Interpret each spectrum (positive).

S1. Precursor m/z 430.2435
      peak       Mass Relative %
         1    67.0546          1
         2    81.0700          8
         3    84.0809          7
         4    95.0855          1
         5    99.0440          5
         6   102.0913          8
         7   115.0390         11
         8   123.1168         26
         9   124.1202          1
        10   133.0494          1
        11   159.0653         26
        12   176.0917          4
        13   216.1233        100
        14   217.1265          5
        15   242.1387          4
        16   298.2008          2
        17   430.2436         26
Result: Ion formula C21H36NO8+; adduct and structure open. Estimated probability 0.99. Retention 3.1 min.
Assigned peaks: 81.0700 = C6H9+ | 84.0809 = C5H10N+ | 99.0440 = C5H7O2+ | 102.0913 = C5H12NO+ | 115.0390 = C5H7O3+ | 123.1168 = C9H15+ | 159.0653 = C7H11O4+ | 176.0917 = C7H14NO4+ | 216.1233 = C10H18NO4+ | 430.2436 = C21H36NO8+ precursor

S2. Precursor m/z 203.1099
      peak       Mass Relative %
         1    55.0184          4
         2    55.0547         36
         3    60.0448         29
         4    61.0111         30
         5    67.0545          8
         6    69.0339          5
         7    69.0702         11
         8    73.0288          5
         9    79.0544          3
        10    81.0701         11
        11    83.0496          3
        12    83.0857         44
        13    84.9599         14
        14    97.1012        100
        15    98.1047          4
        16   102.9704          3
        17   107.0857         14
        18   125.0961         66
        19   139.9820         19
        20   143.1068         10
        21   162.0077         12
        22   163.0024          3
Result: Ion formula C10H19O2S+; adduct and structure open. Estimated probability 0.98. Retention 3.3 min.
Assigned peaks: 55.0547 = C4H7+ | 61.0111 = C2H5S+ | 67.0545 = C5H7+ | 69.0339 = C4H5O+ | 69.0702 = C5H9+ | 73.0288 = C3H5O2+ | 81.0701 = C6H9+ | 83.0857 = C6H11+ | 97.1012 = C7H13+ | 107.0857 = C8H11+ (C2H8O2S lost) | 125.0961 = C8H13O+ (C2H6OS lost) | 143.1068 = C8H15O2+ (C2H4S lost)

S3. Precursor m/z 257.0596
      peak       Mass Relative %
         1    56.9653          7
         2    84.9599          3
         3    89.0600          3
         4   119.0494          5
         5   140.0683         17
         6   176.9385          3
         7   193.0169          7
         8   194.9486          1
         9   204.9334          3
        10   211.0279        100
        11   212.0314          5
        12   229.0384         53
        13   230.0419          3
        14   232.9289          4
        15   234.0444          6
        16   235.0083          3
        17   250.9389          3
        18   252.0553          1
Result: Not annotated. Retention 3.7 min.

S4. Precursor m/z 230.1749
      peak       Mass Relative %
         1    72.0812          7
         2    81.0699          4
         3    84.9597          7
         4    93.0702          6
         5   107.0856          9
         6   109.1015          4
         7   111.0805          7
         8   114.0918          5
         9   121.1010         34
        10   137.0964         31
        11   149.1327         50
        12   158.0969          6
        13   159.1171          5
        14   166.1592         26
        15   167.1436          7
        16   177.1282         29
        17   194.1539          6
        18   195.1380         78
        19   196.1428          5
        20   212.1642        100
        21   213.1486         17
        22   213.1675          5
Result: Ion formula C12H24NO3+; adduct and structure open. Estimated probability 1.00. Retention 3.9 min.
Assigned peaks: 72.0812 = C4H10N+ | 81.0699 = C6H9+ | 93.0702 = C7H9+ | 107.0856 = C8H11+ | 109.1015 = C8H13+ | 111.0805 = C7H11O+ | 114.0918 = C6H12NO+ | 121.1010 = C9H13+ | 137.0964 = C9H13O+ (C3H11NO2 lost) | 149.1327 = C11H17+ (CH7NO3 lost) | 159.1171 = C12H15+ (H9NO3 lost) | 166.1592 = C11H20N+ (CH2O2 + H2O lost) | 167.1436 = C11H19O+ (CH5NO2 lost) | 177.1282 = C12H17O+ (2 H2O + NH3 lost) | 194.1539 = C12H20NO+ (2 H2O lost) | 195.1380 = C12H19O2+ (H2O + NH3 lost) | 212.1642 = C12H22NO2+ (H2O lost) | 213.1486 = C12H21O3+ (NH3 lost)

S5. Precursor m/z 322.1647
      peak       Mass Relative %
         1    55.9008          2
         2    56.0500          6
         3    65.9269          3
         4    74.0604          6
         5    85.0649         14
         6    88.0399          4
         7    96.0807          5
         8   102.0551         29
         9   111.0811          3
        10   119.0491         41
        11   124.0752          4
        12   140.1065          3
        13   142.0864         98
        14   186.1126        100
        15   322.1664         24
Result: Ion formula C17H24NO5+; adduct and structure open. Estimated probability 0.98. Retention 3.9 min.
Assigned peaks: 56.0500 = C3H6N+ | 74.0604 = C3H8NO+ | 85.0649 = C5H9O+ | 96.0807 = C6H10N+ | 102.0551 = C4H8NO2+ | 119.0491 = C8H7O+ | 142.0864 = C7H12NO2+ | 186.1126 = C9H16NO3+ | 322.1664 = C17H24NO5+ precursor

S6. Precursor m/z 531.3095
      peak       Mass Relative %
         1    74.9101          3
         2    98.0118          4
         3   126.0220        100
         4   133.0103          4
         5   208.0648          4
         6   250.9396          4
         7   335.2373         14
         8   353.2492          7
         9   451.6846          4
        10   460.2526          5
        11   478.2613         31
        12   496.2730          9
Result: C26H47N2O7S+; most likely C26H43NO7S as [M+NH4]+. No structure assigned. Estimated probability 0.97. Retention 3.9 min.
Assigned peaks: 126.0220 = C2H8NO3S+ | 460.2526 = C26H38NO4S+ (H9NO3 lost) | 478.2613 = C26H40NO5S+ (2 H2O + NH3 lost) | 496.2730 = C26H42NO6S+ (H2O + NH3 lost)
Structure candidates for C26H43NO7S [M+NH4]+, most likely first: CC(CCC(=O)NCCS(=O)(=O)O)C1CCC2C3C(=O)C(O)C4CC(O)CCC4(C)C3CCC12C (in silico) 14% | 7-oxo-taurodeoxycholate, CC(CCC(=O)NCCS(=O)(=O)O)C1CCC2C3C(=O)CC4CC(O)CCC4(C)C3CC(O)C12C 14% | none of these 72%

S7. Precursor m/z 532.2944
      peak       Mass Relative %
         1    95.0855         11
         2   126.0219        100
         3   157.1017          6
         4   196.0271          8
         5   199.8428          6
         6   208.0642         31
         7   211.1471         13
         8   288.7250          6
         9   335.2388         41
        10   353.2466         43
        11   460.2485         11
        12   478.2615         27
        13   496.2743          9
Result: C26H46NO8S+; most likely C26H45NO8S as [M+H]+. No structure assigned. Estimated probability 0.98. Retention 3.4 min.
Assigned peaks: 95.0855 = C7H11+ | 126.0219 = C2H8NO3S+ | 157.1017 = C12H13+ | 196.0271 = C5H10NO5S+ | 208.0642 = C7H14NO4S+ | 353.2466 = C24H33O2+ | 460.2485 = C23H40O7S+• | 478.2615 = C26H40NO5S+ (3 H2O lost) | 496.2743 = C26H42NO6S+ (2 H2O lost)
Structure candidates for C26H45NO8S [M+H]+, most likely first: CC(CCC(=O)NCCS(=O)(=O)O)C1C(O)CC2C3C(O)C(O)C4CC(O)CCC4(C)C3CCC21C (in silico) 9% | CC(CCC(=O)NCCS(=O)(=O)O)C1CCC2C3C(O)CC4C(O)C(O)CCC4(C)C3CC(O)C12C 7% | CC(CCC(=O)NCCS(=O)(=O)O)C1CCC2(O)C3C(O)CC4CC(O)CC(O)C4(C)C3CCC12C 7% | none of these 77%

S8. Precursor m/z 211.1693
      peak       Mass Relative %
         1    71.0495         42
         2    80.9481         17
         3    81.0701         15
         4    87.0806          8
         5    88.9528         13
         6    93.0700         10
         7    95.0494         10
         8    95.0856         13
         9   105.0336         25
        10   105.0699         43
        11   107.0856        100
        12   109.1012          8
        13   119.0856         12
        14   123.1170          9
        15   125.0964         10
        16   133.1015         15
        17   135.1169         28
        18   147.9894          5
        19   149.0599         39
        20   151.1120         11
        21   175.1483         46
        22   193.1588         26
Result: Ion formula C13H23O2+; adduct and structure open. Estimated probability 0.98. Retention 3.5 min.
Assigned peaks: 71.0495 = C4H7O+ | 81.0701 = C6H9+ | 87.0806 = C5H11O+ | 93.0700 = C7H9+ | 95.0494 = C6H7O+ | 95.0856 = C7H11+ | 105.0699 = C8H9+ | 107.0856 = C8H11+ | 109.1012 = C8H13+ | 123.1170 = C9H15+ (C4H8O2 lost) | 125.0964 = C8H13O+ (C5H10O lost) | 133.1015 = C10H13+ (C3H10O2 lost) | 135.1169 = C10H15+ (C3H8O2 lost) | 151.1120 = C10H15O+ (C3H8O lost) | 175.1483 = C13H19+ (2 H2O lost) | 193.1588 = C13H21O+ (H2O lost)

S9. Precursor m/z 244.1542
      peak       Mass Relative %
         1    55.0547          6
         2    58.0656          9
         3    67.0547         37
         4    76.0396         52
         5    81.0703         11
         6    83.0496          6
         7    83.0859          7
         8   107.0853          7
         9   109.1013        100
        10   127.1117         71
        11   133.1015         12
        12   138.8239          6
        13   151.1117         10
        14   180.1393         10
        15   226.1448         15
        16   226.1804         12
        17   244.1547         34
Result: Ion formula C12H22NO4+; adduct and structure open. Estimated probability 1.00. Retention 3.8 min.
Assigned peaks: 55.0547 = C4H7+ | 58.0656 = C3H8N+ | 67.0547 = C5H7+ | 76.0396 = C2H6NO2+ | 81.0703 = C6H9+ | 83.0496 = C5H7O+ | 83.0859 = C6H11+ | 107.0853 = C8H11+ | 109.1013 = C8H13+ | 127.1117 = C8H15O+ | 133.1015 = C10H13+ | 151.1117 = C10H15O+ (C2H7NO3 lost) | 244.1547 = C12H22NO4+ precursor

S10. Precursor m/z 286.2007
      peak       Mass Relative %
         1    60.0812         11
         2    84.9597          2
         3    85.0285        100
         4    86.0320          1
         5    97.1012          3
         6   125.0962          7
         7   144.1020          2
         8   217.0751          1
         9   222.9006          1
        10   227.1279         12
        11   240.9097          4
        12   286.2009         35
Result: Ion formula C15H28NO4+; adduct and structure open. Estimated probability 1.00. Retention 3.5 min.
Assigned peaks: 60.0812 = C3H10N+ | 85.0285 = C4H5O2+ | 125.0962 = C8H13O+ | 227.1279 = C12H19O4+ (C3H9N lost) | 286.2009 = C15H28NO4+ precursor

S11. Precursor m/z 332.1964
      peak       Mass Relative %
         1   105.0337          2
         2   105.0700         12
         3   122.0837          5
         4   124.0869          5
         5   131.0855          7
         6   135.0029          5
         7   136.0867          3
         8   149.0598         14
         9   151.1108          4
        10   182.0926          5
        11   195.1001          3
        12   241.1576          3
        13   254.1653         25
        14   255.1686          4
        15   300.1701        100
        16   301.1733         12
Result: Ion C18H26N3O3+; neutral C18H25N3O3, RDBE 8; structure open. Retention 3.8 min.
Assigned peaks: 105.0700 = C8H9+ | 124.0869 = C6H10N3+ | 131.0855 = C10H11+ | 149.0598 = C9H9O2+ | 182.0926 = C8H12N3O2+ | 254.1653 = C16H20N3+ (C2H6O3 lost) | 300.1701 = C17H22N3O2+ (CH4O lost)

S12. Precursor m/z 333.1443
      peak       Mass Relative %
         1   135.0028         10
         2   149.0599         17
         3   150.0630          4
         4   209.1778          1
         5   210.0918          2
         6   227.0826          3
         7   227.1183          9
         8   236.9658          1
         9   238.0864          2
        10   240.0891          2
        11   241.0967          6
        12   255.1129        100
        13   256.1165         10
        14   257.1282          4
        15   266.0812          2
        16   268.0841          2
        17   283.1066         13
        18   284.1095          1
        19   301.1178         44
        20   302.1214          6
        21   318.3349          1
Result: C17H21N2O5+; most likely C17H20N2O5 as [M+H]+. No structure assigned. Estimated probability 0.91. Retention 3.5 min.
Assigned peaks: 135.0028 = C2H3N2O5+ | 149.0599 = C9H9O2+ | 227.1183 = C14H15N2O+ | 241.0967 = C14H13N2O2+ (C3H8O3 lost) | 255.1129 = C15H15N2O2+ (C2H6O3 lost) | 283.1066 = C16H15N2O3+ (CH6O2 lost) | 301.1178 = C16H17N2O4+ (CH4O lost)

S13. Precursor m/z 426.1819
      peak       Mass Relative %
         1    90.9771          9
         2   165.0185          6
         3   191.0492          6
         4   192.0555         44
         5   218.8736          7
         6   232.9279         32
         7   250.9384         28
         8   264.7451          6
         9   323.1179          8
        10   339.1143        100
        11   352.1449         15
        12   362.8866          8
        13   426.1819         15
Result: No annotation. Retention 3.4 min.

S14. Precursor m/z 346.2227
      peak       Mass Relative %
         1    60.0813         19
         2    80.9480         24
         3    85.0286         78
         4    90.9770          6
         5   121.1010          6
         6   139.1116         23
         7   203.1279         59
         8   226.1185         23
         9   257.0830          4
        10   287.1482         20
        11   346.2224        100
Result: CAR 10:1;O2, C17H31NO6, [M+H]+; acylcarnitine by its class-specific fragments. Retention 3.2 min.
Assigned peaks: 60.0813 = C3H10N+ | 85.0286 = C4H5O2+ | 121.1010 = C9H13+ | 139.1116 = C9H15O+ | 203.1279 = C10H19O4+ | 287.1482 = C14H23O6+ (C3H9N lost) | 346.2224 = C17H32NO6+ precursor

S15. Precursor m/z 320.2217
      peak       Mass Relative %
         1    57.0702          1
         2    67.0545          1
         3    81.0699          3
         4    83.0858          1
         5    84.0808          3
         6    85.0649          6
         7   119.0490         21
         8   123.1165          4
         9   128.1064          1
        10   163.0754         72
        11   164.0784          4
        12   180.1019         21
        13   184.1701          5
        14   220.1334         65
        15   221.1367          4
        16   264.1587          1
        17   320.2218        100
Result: C19H30NO3+; most likely C19H29NO3 as [M+H]+. No structure assigned. Estimated probability 0.99. Retention 3.4 min.
Assigned peaks: 84.0808 = C5H10N+ | 85.0649 = C5H9O+ | 119.0490 = C8H7O+ | 123.1165 = C9H15+ | 163.0754 = C10H11O2+ | 180.1019 = C10H14NO2+ | 184.1701 = C11H22NO+ | 220.1334 = C13H18NO2+ | 320.2218 = C19H30NO3+ precursor
Structure candidates for C19H29NO3 [M+H]+, most likely first: Cc1ccc(C(=O)OCCN2C(C)(C)CC(O)CC2(C)C)cc1 (in silico) 15% | none of these 85%

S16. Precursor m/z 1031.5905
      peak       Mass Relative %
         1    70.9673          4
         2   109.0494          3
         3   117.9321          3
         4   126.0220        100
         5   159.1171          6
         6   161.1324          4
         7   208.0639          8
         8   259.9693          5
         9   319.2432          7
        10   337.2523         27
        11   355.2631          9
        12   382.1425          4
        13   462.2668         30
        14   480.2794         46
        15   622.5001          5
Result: Ion formula C52H91N2O14S2+; adduct and structure open. Class: Steroids and steroid derivatives. Estimated probability 0.99. Retention 3.8 min.
Assigned peaks: 126.0220 = C2H8NO3S+ | 159.1171 = C12H15+ | 161.1324 = C12H17+ | 208.0639 = C7H14NO4S+ | 259.9693 = C8H6NO5S2+ | 319.2432 = C24H31+ | 355.2631 = C24H35O2+ | 462.2668 = C26H40NO4S+ | 622.5001 = C41H68NOS+
Structure candidates for C26H45NO7S [2M+H]+, most likely first: taurohyocholic acid, CC(CCC(=O)NCCS(=O)(=O)O)C1CCC2C3C(O)C(O)C4CC(O)CCC4(C)C3CCC12C 30% | none of these 70%

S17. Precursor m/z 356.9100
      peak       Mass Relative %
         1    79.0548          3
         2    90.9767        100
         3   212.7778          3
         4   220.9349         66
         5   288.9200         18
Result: Not annotated. Retention 3.4 min.

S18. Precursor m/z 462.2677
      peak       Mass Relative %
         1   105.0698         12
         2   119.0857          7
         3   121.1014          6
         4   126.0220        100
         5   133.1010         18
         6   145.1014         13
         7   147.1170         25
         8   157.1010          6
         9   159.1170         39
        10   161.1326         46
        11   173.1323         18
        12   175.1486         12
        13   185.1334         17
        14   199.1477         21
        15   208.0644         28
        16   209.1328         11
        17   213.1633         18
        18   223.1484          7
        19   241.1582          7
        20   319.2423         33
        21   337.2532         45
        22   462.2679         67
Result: Level 3: related to the [M+H-2H2O]+ ion of taurohyocholic acid, CC(CCC(=O)NCCS(=O)(=O)O)C1CCC2C3C(O)C(O)C4CC(O)CCC4(C)C3CCC12C, with -H2O (-18.0106 Da). That gives C26H40NO4S+. The formula is firmer than the structure. Co-elutes with S16, which gives this ion as a fragment: possibly formed in the source. Retention 3.8 min.
Assigned peaks: 105.0698 = C8H9+ | 119.0857 = C9H11+ | 121.1014 = C9H13+ | 126.0220 = C2H8NO3S+ | 133.1010 = C10H13+ | 145.1014 = C11H13+ | 147.1170 = C11H15+ | 157.1010 = C12H13+ | 159.1170 = C12H15+ | 161.1326 = C12H17+ | 173.1323 = C13H17+ | 175.1486 = C13H19+ | 185.1334 = C14H17+ | 199.1477 = C15H19+ | 208.0644 = C7H14NO4S+ | 209.1328 = C16H17+ | 213.1633 = C16H21+ | 223.1484 = C17H19+ | 319.2423 = C24H31+ | 337.2532 = C24H33O+ | 462.2679 = C26H40NO4S+ precursor

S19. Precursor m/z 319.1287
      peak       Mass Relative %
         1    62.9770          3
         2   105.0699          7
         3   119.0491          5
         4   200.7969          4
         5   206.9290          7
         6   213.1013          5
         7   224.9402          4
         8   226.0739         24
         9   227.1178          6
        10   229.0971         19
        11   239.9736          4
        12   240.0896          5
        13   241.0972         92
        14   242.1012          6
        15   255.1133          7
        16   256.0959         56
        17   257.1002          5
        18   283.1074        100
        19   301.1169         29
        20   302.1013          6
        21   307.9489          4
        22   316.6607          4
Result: C16H19N2O5+; most likely C16H18N2O5 as [M+H]+. No structure assigned. Estimated probability 0.97. Retention 3.1 min.
Assigned peaks: 105.0699 = C8H9+ | 119.0491 = C8H7O+ | 213.1013 = C13H13N2O+ | 226.0739 = C13H10N2O2+• | 227.1178 = C14H15N2O+ (C2H4O4 lost) | 229.0971 = C13H13N2O2+ (C3H6O3 lost) | 241.0972 = C14H13N2O2+ (C2H6O3 lost) | 255.1133 = C15H15N2O2+ (CH2O2 + H2O lost) | 256.0959 = C15H14NO3+ (CH5NO2 lost) | 283.1074 = C16H15N2O3+ (2 H2O lost) | 302.1013 = C16H16NO5+ (NH3 lost)
Structure candidates for C16H18N2O5 [M+H]+, most likely first: C=CC1=C(C)C(=O)NC1(O)C=C1NC(=O)C(CCC(=O)O)=C1C 19% | C=CC1=C(C)C(=O)NC1=CC1(O)NC(=O)C(CCC(=O)O)=C1C 8% | C=CC1=C(C)C(O)(C=C2NC(=O)C(CCC(=O)O)=C2C)NC1=O 6% | none of these 67%

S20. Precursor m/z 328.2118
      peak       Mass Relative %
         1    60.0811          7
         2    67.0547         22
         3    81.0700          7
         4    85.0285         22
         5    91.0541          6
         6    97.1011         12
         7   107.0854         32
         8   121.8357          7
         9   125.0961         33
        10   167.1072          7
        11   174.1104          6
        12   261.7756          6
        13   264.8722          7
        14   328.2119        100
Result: Level 3: CAR 10:2;O | C17H29NO5 | [M+H]+. Retention 3.3 min.
Assigned peaks: 60.0811 = C3H10N+ | 67.0547 = C5H7+ | 81.0700 = C6H9+ | 85.0285 = C4H5O2+ | 91.0541 = C7H7+ | 97.1011 = C7H13+ | 107.0854 = C8H11+ | 125.0961 = C8H13O+ | 167.1072 = C10H15O2+ | 328.2119 = C17H30NO5+ precursor

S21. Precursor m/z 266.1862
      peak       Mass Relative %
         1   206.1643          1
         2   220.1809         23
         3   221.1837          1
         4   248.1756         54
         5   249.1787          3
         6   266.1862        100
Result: C14H24N3O2+; most likely C14H23N3O2 as [M+H]+. No structure assigned. Estimated probability 0.87. Retention 3.6 min.
Assigned peaks: 220.1809 = C13H22N3+ (CH2O2 lost) | 248.1756 = C14H22N3O+ (H2O lost) | 266.1862 = C14H24N3O2+ precursor

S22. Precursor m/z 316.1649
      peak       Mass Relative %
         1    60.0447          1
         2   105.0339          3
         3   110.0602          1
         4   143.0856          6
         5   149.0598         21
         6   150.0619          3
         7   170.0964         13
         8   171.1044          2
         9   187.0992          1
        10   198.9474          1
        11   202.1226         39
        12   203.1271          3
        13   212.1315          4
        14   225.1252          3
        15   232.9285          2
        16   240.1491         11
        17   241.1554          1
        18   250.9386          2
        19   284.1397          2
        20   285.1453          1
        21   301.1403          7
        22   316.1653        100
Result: Best formula C17H21N3O3 as [M+H]+; not identified further. Retention 3.7 min.
Assigned peaks: 105.0339 = C7H5O+ | 143.0856 = C11H11+ | 149.0598 = C9H9O2+ | 170.0964 = C12H12N+ | 202.1226 = C13H16NO+ | 240.1491 = C15H18N3+ (C2H4O3 lost) | 284.1397 = C16H18N3O2+ (CH4O lost) | 316.1653 = C17H22N3O3+ precursor

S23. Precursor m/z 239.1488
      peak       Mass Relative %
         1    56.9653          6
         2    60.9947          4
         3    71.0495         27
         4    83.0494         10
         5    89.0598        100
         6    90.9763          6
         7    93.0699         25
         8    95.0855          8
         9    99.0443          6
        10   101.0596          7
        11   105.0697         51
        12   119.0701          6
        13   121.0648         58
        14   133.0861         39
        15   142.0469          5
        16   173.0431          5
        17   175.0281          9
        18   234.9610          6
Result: C10H23O6+; most likely C10H22O6 as [M+H]+. No structure assigned. Estimated probability 0.93. Retention 3.5 min.
Assigned peaks: 71.0495 = C4H7O+ | 83.0494 = C5H7O+ | 89.0598 = C4H9O2+ | 93.0699 = C7H9+ | 95.0855 = C7H11+ | 99.0443 = C5H7O2+ | 101.0596 = C5H9O2+ | 105.0697 = C8H9+ | 119.0701 = C5H11O3+ | 121.0648 = C8H9O+ | 133.0861 = C6H13O3+
Structure candidates for C10H22O6 [M+H]+, most likely first: pentaethylene glycol, OCCOCCOCCOCCOCCO 8% | COCC(O)COCCOCC(O)COC 5% | none of these 87%

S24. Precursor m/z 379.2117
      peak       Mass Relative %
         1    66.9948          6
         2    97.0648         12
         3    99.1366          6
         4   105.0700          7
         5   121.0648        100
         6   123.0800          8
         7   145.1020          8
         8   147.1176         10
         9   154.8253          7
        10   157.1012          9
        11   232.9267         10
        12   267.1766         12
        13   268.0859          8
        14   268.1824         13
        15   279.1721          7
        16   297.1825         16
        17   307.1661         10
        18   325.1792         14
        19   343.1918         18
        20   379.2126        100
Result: C21H31O6+; most likely C21H30O6 as [M+H]+. No structure assigned. Class: Steroids and steroid derivatives. Estimated probability 0.94. Retention 3.3 min.
Assigned peaks: 97.0648 = C6H9O+ | 105.0700 = C8H9+ | 121.0648 = C8H9O+ | 123.0800 = C8H11O+ | 145.1020 = C11H13+ | 147.1176 = C11H15+ | 157.1012 = C12H13+ | 268.1824 = C19H24O+• | 325.1792 = C21H25O3+ (3 H2O lost) | 343.1918 = C21H27O4+ (2 H2O lost) | 379.2126 = C21H31O6+ precursor
Structure candidates for C21H30O6 [M+H]+, most likely first: CC12CCC(=O)C=C1CCC1C2C(O)CC2(C)C1CCC2(O)C(=O)C(O)O 14% | 18-hydroxycortisol, CC12CCC(=O)C=C1CCC1C2C(O)CC2(CO)C1CCC2(O)C(=O)CO 8% | CC12CCC(=O)C=C1CC(O)C1C2C(O)CC2(C)C1CCC2(O)C(=O)CO 5% | CC12CCC(=O)C=C1CCC1C2C(O)CC23COC(O)(CO)C2(O)CCC13 5% | CC12CCC(=O)C=C1CCC1C2C(O)CC2(C)C(O)(C(=O)CO)CCC12O 4% | none of these 64%

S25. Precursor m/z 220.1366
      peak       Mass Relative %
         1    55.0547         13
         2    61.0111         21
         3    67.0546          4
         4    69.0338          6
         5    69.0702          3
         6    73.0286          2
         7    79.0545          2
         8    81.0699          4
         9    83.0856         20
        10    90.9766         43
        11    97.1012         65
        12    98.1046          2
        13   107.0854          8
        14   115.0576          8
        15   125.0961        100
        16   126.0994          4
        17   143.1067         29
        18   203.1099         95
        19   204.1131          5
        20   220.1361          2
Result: Ion formula C10H22NO2S+; adduct and structure open. Class: Lactones. Estimated probability 0.96. Retention 3.3 min.
Assigned peaks: 55.0547 = C4H7+ | 61.0111 = C2H5S+ | 67.0546 = C5H7+ | 69.0338 = C4H5O+ | 81.0699 = C6H9+ | 83.0856 = C6H11+ | 97.1012 = C7H13+ | 107.0854 = C8H11+ | 115.0576 = C6H11S+ | 125.0961 = C8H13O+ (C2H9NOS lost) | 143.1067 = C8H15O2+ (C2H7NS lost) | 203.1099 = C10H19O2S+ (NH3 lost) | 220.1361 = C10H22NO2S+ precursor
